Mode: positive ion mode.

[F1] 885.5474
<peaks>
625.5183 / 999 C41H69O4+,
885.5449 / 196 C47H82O13P+ precursor,
229.1299 / 177,
339.2892 / 152 C21H39O3+,
229.1349 / 143,
95.0855 / 69 C7H11+,
229.1232 / 68,
283.0188 / 67,
229.1381 / 67,
229.1263 / 52
</peaks>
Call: C47H82O13P+; most likely C47H81O13P as [M+H]+. No structure assigned. Estimated probability 0.90. CE 30.

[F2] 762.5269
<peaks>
577.5184 / 999 C37H69O4+ (C3H8NO6P lost),
229.1299 / 258,
229.1253 / 209,
762.5261 / 180 C40H77NO10P+ precursor,
229.1364 / 171,
229.1220 / 141,
229.1323 / 109,
229.1393 / 104,
95.0854 / 85 C7H11+,
229.1198 / 70
</peaks>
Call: PS 34:1, C40H76NO10P, [M+H]+; phosphatidylserine by its class-specific fragments. CE 30.

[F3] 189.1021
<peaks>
160.0758 / 999 C10H10NO+ (CH3N lost),
189.1024 / 292 C11H13N2O+ precursor,
58.0652 / 188 C3H8N+ (C8H5NO lost)
</peaks>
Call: The ion is C11H13N2O+. This ion alone may not settle the call. Estimated probability 0.93. CE 30.

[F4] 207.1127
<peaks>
207.1126 / 999 C11H15N2O2+ precursor,
89.0596 / 399,
57.0699 / 166 C4H9+ (C7H6N2O2 lost),
133.0860 / 130,
151.0966 / 128,
189.1021 / 118 C11H13N2O+ (H2O lost),
179.0703 / 113,
189.0545 / 105
</peaks>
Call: The ion is C11H15N2O2+. Estimated probability 0.95. CE 30.

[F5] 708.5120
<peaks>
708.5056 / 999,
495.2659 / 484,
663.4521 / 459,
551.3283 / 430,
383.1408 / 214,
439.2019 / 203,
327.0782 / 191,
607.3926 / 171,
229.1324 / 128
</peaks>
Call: Unknown. CE 30.

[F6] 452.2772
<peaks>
229.1299 / 999,
229.1337 / 970,
229.1251 / 839,
452.2774 / 815 C21H43NO7P+ precursor,
311.2580 / 753 C19H35O3+ (C2H8NO4P lost),
229.1378 / 548,
229.1214 / 539,
434.2664 / 331 C21H41NO6P+ (H2O lost),
239.1488 / 298,
229.1410 / 289
</peaks>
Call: Level 3: LPE 16:1 | C21H42NO7P | [M+H]+. CE 30.

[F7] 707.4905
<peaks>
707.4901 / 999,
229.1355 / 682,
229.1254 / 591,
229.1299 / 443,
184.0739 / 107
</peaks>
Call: Unassigned. CE 30.

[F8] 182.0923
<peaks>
95.0602 / 999 C5H7N2+ (C3H5NO2 lost),
182.0923 / 696 C8H12N3O2+ precursor,
122.0713 / 76 C6H8N3+ (C2H4O2 lost)
</peaks>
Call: C8H12N3O2+; most likely C8H11N3O2 as [M+H]+. No structure assigned. Estimated probability 0.94. CE 30.
Structure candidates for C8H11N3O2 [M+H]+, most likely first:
COC(=O)C1Cc2nc[nH]c2CN1 (26%)
something else (74%)
